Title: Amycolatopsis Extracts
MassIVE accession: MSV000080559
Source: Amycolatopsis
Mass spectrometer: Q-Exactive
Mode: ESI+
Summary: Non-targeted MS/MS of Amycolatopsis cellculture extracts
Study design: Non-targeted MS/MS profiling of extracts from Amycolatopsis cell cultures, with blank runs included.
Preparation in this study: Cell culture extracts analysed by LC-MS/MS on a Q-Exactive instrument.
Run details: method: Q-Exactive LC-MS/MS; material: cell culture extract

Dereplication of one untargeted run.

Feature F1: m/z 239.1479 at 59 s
89.0598:100[C4H9O2+ (loss of C6H14O4)] 90.9766:3 97.9382:3 105.0336:17[C7H5O+ (loss of C3H18O5)] 133.0859:37[C6H13O3+ (loss of C4H10O3)] 141.1600:3 151.0965:4[C6H15O4+ (loss of C4H8O2)] 163.0758:19 177.1135:4 207.0760:5 239.1470:6[C10H23O6+ (precursor)]
Assignment: The ion is C10H23O6+. Class: Organooxygen compounds. Possibly formed in the source. Confidence 1.00.

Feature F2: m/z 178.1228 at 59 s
91.0543:12[C7H7+ (loss of C4H9NO)] 113.9636:2 119.0493:41[C8H7O+ (loss of C3H9N)] 131.9742:2 178.1228:100[C11H16NO+ (precursor)]
Assignment: The ion is C11H16NO+. Confidence 1.00.
Ranked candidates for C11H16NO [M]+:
trimethyl(phenacyl)azanium, C[N+](C)(C)CC(=O)c1ccccc1, p=14%
(2-formylphenyl)methyl-trimethylazanium, C[N+](C)(C)Cc1ccccc1C=O, p=9%
trimethyl-(4-methylbenzoyl)azanium, Cc1ccc(C(=O)[N+](C)(C)C)cc1, p=7%
[(E)-2-(4-hydroxyphenyl)ethenyl]-trimethylazanium, C[N+](C)(C)C=Cc1ccc(O)cc1, p=6%
none of these, p=64%

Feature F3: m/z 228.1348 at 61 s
85.0398:10[C3H5N2O+ (loss of C7H13NO2)] 105.9348:1 113.0347:16[C4H5N2O2+ (loss of C6H13NO)] 113.1074:8[C6H13N2+ (loss of C4H5NO3)] 128.9509:3 141.1023:24[C7H13N2O+ (loss of C3H5NO2)] 163.9407:9 169.0973:52[C8H13N2O2+ (loss of C2H5NO)] 181.9512:4 186.9563:3 211.1079:100[C10H15N2O3+ (loss of NH3)] 228.1375:3
Assignment: Ion C10H18N3O3+, likely [M+H]+ of C10H17N3O3; structure open. Class: Carboxylic acids and derivatives. Confidence 0.88.
Ranked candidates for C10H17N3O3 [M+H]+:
Cordycedipeptide A, CCC(C)C1NC(=O)C(CC(N)=O)NC1=O, p=39%
CC(C)CC1NC(=O)C(CC(N)=O)NC1=O, p=20%
none of these, p=41%

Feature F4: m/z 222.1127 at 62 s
79.0546:1 91.0544:10[C7H7+ (loss of C5H9NO3)] 107.0490:1 109.8700:1 118.0416:2 119.0492:30[C8H7O+ (loss of C4H9NO2)] 135.0440:13[C8H7O2+ (loss of C4H9NO)] 163.0392:18[C9H7O3+ (loss of C3H9N)] 163.0756:4[C10H11O2+ (loss of C2H5NO)] 178.1228:33[C11H16NO+ (loss of CO2)] 180.9808:1 222.1126:100[C12H16NO3+ (precursor)]
Assignment: The ion is C12H16NO3+. Confidence 1.00.

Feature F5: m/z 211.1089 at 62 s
80.9480:6 85.0398:47[C3H5N2O+ (loss of C7H10O2)] 88.0770:4 97.9911:6 105.0337:86[C7H5O+ (loss of C3H10N2O2)] 113.0346:67[C4H5N2O2+ (loss of C6H10O)] 113.1075:36[C6H13N2+ (loss of C4H2O3)] 123.1166:4[C9H15+ (loss of CN2O3)] 141.1023:100[C7H13N2O+ (loss of C3H2O2)] 149.0598:95[C9H9O2+ (loss of CH6N2O)] 169.0973:95[C8H13N2O2+ (loss of C2H2O)] 198.7972:4 207.1510:5 211.1105:46
Assignment: The ion is C10H15N2O3+. Class: Carboxylic acids and derivatives. Confidence 0.94.
Ranked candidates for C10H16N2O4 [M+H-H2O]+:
CC(C)CC1NC(=O)C(CC(=O)O)NC1=O, p=29%
none of these, p=71%

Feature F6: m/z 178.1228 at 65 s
91.0543:12[C7H7+ (loss of C4H9NO)] 113.9639:2 119.0492:39[C8H7O+ (loss of C3H9N)] 131.9743:1 178.1227:100[C11H16NO+ (precursor)]
Assignment: The ion is C11H16NO+. Confidence 1.00.
Ranked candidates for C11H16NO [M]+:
trimethyl(phenacyl)azanium, C[N+](C)(C)CC(=O)c1ccccc1, p=14%
(2-formylphenyl)methyl-trimethylazanium, C[N+](C)(C)Cc1ccccc1C=O, p=9%
trimethyl-(4-methylbenzoyl)azanium, Cc1ccc(C(=O)[N+](C)(C)C)cc1, p=7%
[(E)-2-(4-hydroxyphenyl)ethenyl]-trimethylazanium, C[N+](C)(C)C=Cc1ccc(O)cc1, p=6%
none of these, p=64%

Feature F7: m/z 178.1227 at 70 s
91.0543:12[C7H7+ (loss of C4H9NO)] 113.9636:2 119.0492:39[C8H7O+ (loss of C3H9N)] 131.9742:1 178.1227:100[C11H16NO+ (precursor)]
Assignment: The ion is C11H16NO+. Confidence 1.00.
Ranked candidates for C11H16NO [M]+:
trimethyl(phenacyl)azanium, C[N+](C)(C)CC(=O)c1ccccc1, p=14%
(2-formylphenyl)methyl-trimethylazanium, C[N+](C)(C)Cc1ccccc1C=O, p=9%
trimethyl-(4-methylbenzoyl)azanium, Cc1ccc(C(=O)[N+](C)(C)C)cc1, p=7%
[(E)-2-(4-hydroxyphenyl)ethenyl]-trimethylazanium, C[N+](C)(C)C=Cc1ccc(O)cc1, p=6%
none of these, p=64%

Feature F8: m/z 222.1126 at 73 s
89.8701:1 91.0542:11[C7H7+ (loss of C5H9NO3)] 111.9686:1 118.0408:2 119.0491:34[C8H7O+ (loss of C4H9NO2)] 135.0440:11[C8H7O2+ (loss of C4H9NO)] 163.0391:23[C9H7O3+ (loss of C3H9N)] 163.0753:4[C10H11O2+ (loss of C2H5NO)] 178.1227:36[C11H16NO+ (loss of CO2)] 195.1654:1 222.1127:100[C12H16NO3+ (precursor)]
Assignment: The ion is C12H16NO3+. Confidence 1.00.

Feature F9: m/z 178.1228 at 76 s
91.0542:12[C7H7+ (loss of C4H9NO)] 113.9637:1 119.0492:39[C8H7O+ (loss of C3H9N)] 131.9738:1 159.9690:1 178.1227:100[C11H16NO+ (precursor)]
Assignment: The ion is C11H16NO+. Confidence 1.00.
Ranked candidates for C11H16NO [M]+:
trimethyl(phenacyl)azanium, C[N+](C)(C)CC(=O)c1ccccc1, p=14%
(2-formylphenyl)methyl-trimethylazanium, C[N+](C)(C)Cc1ccccc1C=O, p=9%
trimethyl-(4-methylbenzoyl)azanium, Cc1ccc(C(=O)[N+](C)(C)C)cc1, p=7%
[(E)-2-(4-hydroxyphenyl)ethenyl]-trimethylazanium, C[N+](C)(C)C=Cc1ccc(O)cc1, p=6%
none of these, p=64%

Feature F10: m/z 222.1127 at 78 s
87.0658:1 91.0542:11[C7H7+ (loss of C5H9NO3)] 99.0441:4[C5H7O2+ (loss of C7H9NO)] 107.0494:1 112.9208:1 119.0492:39[C8H7O+ (loss of C4H9NO2)] 135.0440:11[C8H7O2+ (loss of C4H9NO)] 139.9634:1 143.0699:1 163.0389:20[C9H7O3+ (loss of C3H9N)] 163.0759:2[C10H11O2+ (loss of C2H5NO)] 178.1227:37[C11H16NO+ (loss of CO2)] 222.1127:100[C12H16NO3+ (precursor)]
Assignment: The ion is C12H16NO3+. Confidence 1.00.

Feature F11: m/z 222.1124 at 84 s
90.9767:1 91.0544:8[C7H7+ (loss of C5H9NO3)] 107.0491:1 111.9681:1 119.0492:32[C8H7O+ (loss of C4H9NO2)] 135.0438:10[C8H7O2+ (loss of C4H9NO)] 139.9635:1 163.0390:24[C9H7O3+ (loss of C3H9N)] 163.0754:4[C10H11O2+ (loss of C2H5NO)] 174.9861:1 178.1228:36[C11H16NO+ (loss of CO2)] 187.0974:1 222.1126:100[C12H16NO3+ (precursor)]
Assignment: The ion is C12H16NO3+. Confidence 1.00.

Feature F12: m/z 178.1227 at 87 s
91.0542:14[C7H7+ (loss of C4H9NO)] 113.9637:1 119.0492:48[C8H7O+ (loss of C3H9N)] 178.1224:100[C11H16NO+ (precursor)]
Assignment: The ion is C11H16NO+. Confidence 0.99.

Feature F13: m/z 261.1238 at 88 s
91.0542:2 98.0601:5[C5H8NO+ (loss of C9H9NO2)] 107.0491:32[C7H7O+ (loss of C7H10N2O2)] 113.0709:4[C5H9N2O+ (loss of C9H8O2)] 119.0492:2[C8H7O+ (loss of C6H10N2O2)] 136.0757:64[C8H10NO+ (loss of C6H7NO2)] 147.0440:5[C9H7O2+ (loss of C5H10N2O)] 154.0737:7[C7H10N2O2+•] 155.0815:17[C7H11N2O2+ (loss of C7H6O)] 169.1339:2 188.1068:4[C12H14NO+ (loss of C2H3NO2)] 197.1284:17 233.1284:12[C13H17N2O2+ (loss of CO)] 261.1232:100[C14H17N2O3+ (precursor)]
Assignment: C14H16N2O3, [M+H]+: cyclo(tyrosyl-prolyl) or an isomer (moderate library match). O=C1C(Cc2ccc(O)cc2)N=C(O)C2CCCN12

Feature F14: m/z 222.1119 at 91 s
75.8749:2 91.0542:10[C7H7+ (loss of C5H9NO3)] 111.9682:2 119.0494:27[C8H7O+ (loss of C4H9NO2)] 135.0440:9[C8H7O2+ (loss of C4H9NO)] 163.0391:28[C9H7O3+ (loss of C3H9N)] 163.0752:11[C10H11O2+ (loss of C2H5NO)] 178.1228:34[C11H16NO+ (loss of CO2)] 187.0969:2 222.1124:100[C12H16NO3+ (precursor)]
Assignment: The ion is C12H16NO3+. Confidence 1.00.

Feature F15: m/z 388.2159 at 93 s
89.0599:54[C4H9O2+] 133.0860:42[C6H13O3+] 155.0479:2 173.9058:2 177.1129:3 239.1489:100[C10H23O6+ (loss of C5H11NO4)] 296.9471:2 319.0846:3 329.0988:3
Assignment: Ion C15H34NO10+, likely [M+NH4]+ of C15H30O10; structure open. Class: Organooxygen compounds. Confidence 0.96.
Ranked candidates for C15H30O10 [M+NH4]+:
OCCOCCOCCOCCOCCOC1OCC(O)C(O)C1O (in silico), p=16%
OCCOCCOCCOCCOCCOC1OC(CO)C(O)C1O (in silico), p=3%
none of these, p=81%

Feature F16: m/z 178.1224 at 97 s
91.0543:13[C7H7+ (loss of C4H9NO)] 113.9635:1 119.0492:42[C8H7O+ (loss of C3H9N)] 178.1222:100[C11H16NO+ (precursor)]
Assignment: The ion is C11H16NO+. Confidence 0.99.

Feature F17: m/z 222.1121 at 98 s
91.0543:10[C7H7+ (loss of C5H9NO3)] 119.0492:27[C8H7O+ (loss of C4H9NO2)] 120.0811:3[C8H10N+ (loss of C4H6O3)] 121.0842:6 135.0440:8[C8H7O2+ (loss of C4H9NO)] 145.0658:2[C10H9O+ (loss of C2H7NO2)] 162.0917:2[C10H12NO+ (loss of C2H4O2)] 163.0393:17[C9H7O3+ (loss of C3H9N)] 163.0761:7[C10H11O2+ (loss of C2H5NO)] 163.0949:14 163.1231:2 178.1227:31[C11H16NO+ (loss of CO2)] 204.0665:2 222.1126:100[C12H16NO3+ (precursor)]
Assignment: The ion is C12H16NO3+. Confidence 1.00.

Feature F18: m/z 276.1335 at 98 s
84.0446:20[C4H6NO+ (loss of C10H12N2O2)] 91.0542:4 120.0808:100[C8H10N+ (loss of C6H8N2O3)] 148.0753:3 167.2073:2 186.0915:8[C12H12NO+ (loss of C2H6N2O2)] 231.1129:70[C13H15N2O2+ (loss of CH3NO)] 259.1076:84[C14H15N2O3+ (loss of NH3)]
Assignment: The ion is C14H18N3O3+. Class: Carboxylic acids and derivatives. Confidence 1.00.
Ranked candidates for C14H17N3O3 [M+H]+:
Cyclo(S-Phe-S-Gln), NC(=O)CCC1NC(=O)C(Cc2ccccc2)NC1=O, p=30%
none of these, p=70%

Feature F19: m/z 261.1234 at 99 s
98.0601:16[C5H8NO+ (loss of C9H9NO2)] 107.0491:18[C7H7O+ (loss of C7H10N2O2)] 121.0766:2 136.0759:84[C8H10NO+ (loss of C6H7NO2)] 147.0440:7[C9H7O2+ (loss of C5H10N2O)] 154.0741:3 155.0817:12[C7H11N2O2+ (loss of C7H6O)] 205.1226:7 206.1128:2 233.1279:9[C13H17N2O2+ (loss of CO)] 237.9092:14 261.1240:100[C14H17N2O3+ (precursor)]
Assignment: [M+H]+ of C14H16N2O3. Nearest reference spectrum cyclo(tyrosyl-prolyl), O=C1C(Cc2ccc(O)cc2)N=C(O)C2CCCN12; the fit is partial, so an isomer is as likely. (Organic acids and derivatives / Carboxylic acids and derivatives)

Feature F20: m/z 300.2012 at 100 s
87.0442:2 89.0598:100[C4H9O2+ from *CCOCCO] 133.0859:74[C6H13O3+ from *CCOCCOCCO] 177.1122:25 195.1226:3 252.1563:2 283.1748:71[C12H27O7+ (loss of NH3)]
Assignment: C12H26O7, seen as [M+NH4]+; assigned to Hexaethylene glycol, OCCOCCOCCOCCOCCOCCO. Class: Organooxygen compounds. Confidence 0.95.
Ranked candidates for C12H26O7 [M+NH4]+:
Hexaethylene glycol, OCCOCCOCCOCCOCCOCCO, p=95%
none of these, p=5%

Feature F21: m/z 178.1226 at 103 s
91.0543:14[C7H7+ (loss of C4H9NO)] 113.9636:1 119.0492:41[C8H7O+ (loss of C3H9N)] 131.9744:1 178.1224:100[C11H16NO+ (precursor)]
Assignment: The ion is C11H16NO+. Confidence 1.00.
Ranked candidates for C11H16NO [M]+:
trimethyl(phenacyl)azanium, C[N+](C)(C)CC(=O)c1ccccc1, p=14%
(2-formylphenyl)methyl-trimethylazanium, C[N+](C)(C)Cc1ccccc1C=O, p=9%
trimethyl-(4-methylbenzoyl)azanium, Cc1ccc(C(=O)[N+](C)(C)C)cc1, p=7%
[(E)-2-(4-hydroxyphenyl)ethenyl]-trimethylazanium, C[N+](C)(C)C=Cc1ccc(O)cc1, p=6%
none of these, p=64%

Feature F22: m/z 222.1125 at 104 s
78.9236:1 91.0543:8[C7H7+ (loss of C5H9NO3)] 100.0060:1 111.9257:1 111.9683:2 112.0397:4[C5H6NO2+ (loss of C7H10O)] 118.0412:1 119.0492:29[C8H7O+ (loss of C4H9NO2)] 135.0443:9[C8H7O2+ (loss of C4H9NO)] 145.0644:1 163.0390:19[C9H7O3+ (loss of C3H9N)] 163.0757:8[C10H11O2+ (loss of C2H5NO)] 178.1228:33[C11H16NO+ (loss of CO2)] 222.1125:100[C12H16NO3+ (precursor)]
Assignment: The ion is C12H16NO3+. Confidence 1.00.

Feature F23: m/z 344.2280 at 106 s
87.0442:19[C4H7O2+] 89.0598:100[C4H9O2+ from *CCOCCO] 99.0440:5[C5H7O2+] 103.0389:25[C4H7O3+] 105.0336:6[C7H5O+] 133.0858:77[C6H13O3+ from *CCOCCOCCO] 177.1124:18[C8H17O4+ from *CCOCCOCCOCCO] 205.8797:4 226.2299:4 232.7958:4 314.2330:5 327.2010:39[C14H31O8+ (loss of NH3)]
Assignment: C14H30O8, seen as [M+NH4]+; assigned to heptaethylene glycol, OCCOCCOCCOCCOCCOCCOCCO. Confidence 0.93.
Ranked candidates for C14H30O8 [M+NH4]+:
heptaethylene glycol, OCCOCCOCCOCCOCCOCCOCCO, p=93%
none of these, p=7%

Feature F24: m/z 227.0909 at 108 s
90.9769:15 93.0337:5[C6H5O+ (loss of C5H10O4)] 107.0858:1 111.0441:20[C6H7O2+ (loss of C5H8O3)] 113.9639:2 125.0598:38[C7H9O2+ (loss of C4H6O3)] 153.0547:100[C8H9O3+ (loss of C3H6O2)] 162.0083:1 181.1337:2 185.9276:1 193.0304:1 203.9392:2 209.1298:1 227.0901:6[C11H15O5+ (precursor)]
Assignment: Ion C11H15O5+, likely [M+H]+ of C11H14O5; structure open. Confidence 0.98.
Ranked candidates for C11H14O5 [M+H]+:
2-(4-hydroxy-3-methoxyphenyl)-1,3-dioxan-5-ol, COc1cc(C2OCC(O)CO2)ccc1O, p=13%
none of these, p=87%

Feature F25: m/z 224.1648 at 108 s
108.0808:2 113.9638:2 120.0808:8[C8H10N+ (loss of C5H12O2)] 133.0887:3 141.9587:2 146.0963:1 147.1044:2 148.1121:82[C10H14N+ (loss of C3H8O2)] 159.9693:2 165.1149:8 166.1228:34[C10H16NO+ (loss of C3H6O)] 188.1435:2 206.1541:24[C13H20NO+ (loss of H2O)] 224.1647:100[C13H22NO2+ (precursor)]
Assignment: Ion C13H22NO2+, likely [M+H]+ of C13H21NO2; structure open. Class: Benzene and substituted derivatives. Confidence 1.00.
Ranked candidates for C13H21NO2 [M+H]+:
2-[N-(1-hydroxypropan-2-yl)-4-methylanilino]propan-1-ol, Cc1ccc(N(C(C)CO)C(C)CO)cc1, p=8%
2-[N-(1-hydroxypropan-2-yl)-3-methylanilino]propan-1-ol, Cc1cccc(N(C(C)CO)C(C)CO)c1, p=3%
none of these, p=89%

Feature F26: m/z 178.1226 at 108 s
91.0543:13[C7H7+ (loss of C4H9NO)] 119.0492:39[C8H7O+ (loss of C3H9N)] 131.9743:1 150.0912:2[C9H12NO+ (loss of C2H4)] 178.1225:100[C11H16NO+ (precursor)]
Assignment: The ion is C11H16NO+. Confidence 1.00.
Ranked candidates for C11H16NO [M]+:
trimethyl(phenacyl)azanium, C[N+](C)(C)CC(=O)c1ccccc1, p=14%
(2-formylphenyl)methyl-trimethylazanium, C[N+](C)(C)Cc1ccccc1C=O, p=9%
trimethyl-(4-methylbenzoyl)azanium, Cc1ccc(C(=O)[N+](C)(C)C)cc1, p=7%
[(E)-2-(4-hydroxyphenyl)ethenyl]-trimethylazanium, C[N+](C)(C)C=Cc1ccc(O)cc1, p=6%
none of these, p=64%

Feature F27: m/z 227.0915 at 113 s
86.0966:3 90.9766:10 93.0335:6[C6H5O+ (loss of C5H10O4)] 110.0361:1 111.0441:16[C6H7O2+ (loss of C5H8O3)] 125.0598:33[C7H9O2+ (loss of C4H6O3)] 153.0547:100[C8H9O3+ (loss of C3H6O2)] 181.1339:2 227.0917:6[C11H15O5+ (precursor)]
Assignment: Ion C11H15O5+, likely [M+H]+ of C11H14O5; structure open. Confidence 0.99.
Ranked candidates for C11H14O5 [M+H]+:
2-(4-hydroxy-3-methoxyphenyl)-1,3-dioxan-5-ol, COc1cc(C2OCC(O)CO2)ccc1O, p=13%
none of these, p=87%

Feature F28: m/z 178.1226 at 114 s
91.0543:12[C7H7+ (loss of C4H9NO)] 119.0492:40[C8H7O+ (loss of C3H9N)] 160.0758:1 178.1226:100[C11H16NO+ (precursor)]
Assignment: The ion is C11H16NO+. Confidence 0.99.
Ranked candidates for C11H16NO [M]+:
trimethyl(phenacyl)azanium, C[N+](C)(C)CC(=O)c1ccccc1, p=19%
[(E)-2-(4-hydroxyphenyl)ethenyl]-trimethylazanium, C[N+](C)(C)C=Cc1ccc(O)cc1, p=6%
trimethyl-(4-methylbenzoyl)azanium, Cc1ccc(C(=O)[N+](C)(C)C)cc1, p=6%
(2-formylphenyl)methyl-trimethylazanium, C[N+](C)(C)Cc1ccccc1C=O, p=4%
none of these, p=65%

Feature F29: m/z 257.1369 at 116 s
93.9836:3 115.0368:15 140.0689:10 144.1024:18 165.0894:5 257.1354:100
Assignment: No confident match or formula.

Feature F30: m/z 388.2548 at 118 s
87.0393:1 87.0441:10[C4H7O2+] 89.0598:100[C4H9O2+ from *CCOCCO] 103.0388:7[C4H7O3+] 133.0859:69[C6H13O3+ from *CCOCCOCCO] 177.1122:20[C8H17O4+ from *CCOCCOCCOCCO] 283.1754:3 327.2010:3 371.2287:38[C16H35O9+ (loss of NH3)]
Assignment: C16H34O9, seen as [M+NH4]+; assigned to Octaethylene glycol, OCCOCCOCCOCCOCCOCCOCCOCCO. Class: Organooxygen compounds. Confidence 0.91.
Ranked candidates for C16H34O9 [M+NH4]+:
Octaethylene glycol, OCCOCCOCCOCCOCCOCCOCCOCCO, p=91%
none of these, p=9%

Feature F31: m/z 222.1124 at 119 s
91.0544:11[C7H7+ (loss of C5H9NO3)] 107.0492:1 111.9686:1 118.0411:2 119.0490:36[C8H7O+ (loss of C4H9NO2)] 135.0439:13[C8H7O2+ (loss of C4H9NO)] 139.9631:2 157.9732:2 163.0389:22[C9H7O3+ (loss of C3H9N)] 163.0754:8[C10H11O2+ (loss of C2H5NO)] 178.1227:39[C11H16NO+ (loss of CO2)] 216.7802:1 222.1125:100[C12H16NO3+ (precursor)]
Assignment: The ion is C12H16NO3+. Confidence 1.00.

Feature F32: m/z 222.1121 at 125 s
91.0543:9[C7H7+ (loss of C5H9NO3)] 111.9684:2 119.0494:34[C8H7O+ (loss of C4H9NO2)] 135.0442:8[C8H7O2+ (loss of C4H9NO)] 139.9635:2 163.0392:25[C9H7O3+ (loss of C3H9N)] 163.0759:8[C10H11O2+ (loss of C2H5NO)] 163.1232:4 178.1226:32[C11H16NO+ (loss of CO2)] 180.0646:2 195.0648:2 199.0928:2 204.1375:3 222.1124:100[C12H16NO3+ (precursor)]
Assignment: The ion is C12H16NO3+. Confidence 1.00.

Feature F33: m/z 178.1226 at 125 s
88.0213:1 91.0543:12[C7H7+ (loss of C4H9NO)] 119.0492:37[C8H7O+ (loss of C3H9N)] 178.1227:100[C11H16NO+ (precursor)]
Assignment: The ion is C11H16NO+. Confidence 1.00.
Ranked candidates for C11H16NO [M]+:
trimethyl(phenacyl)azanium, C[N+](C)(C)CC(=O)c1ccccc1, p=15%
(2-formylphenyl)methyl-trimethylazanium, C[N+](C)(C)Cc1ccccc1C=O, p=5%
none of these, p=80%
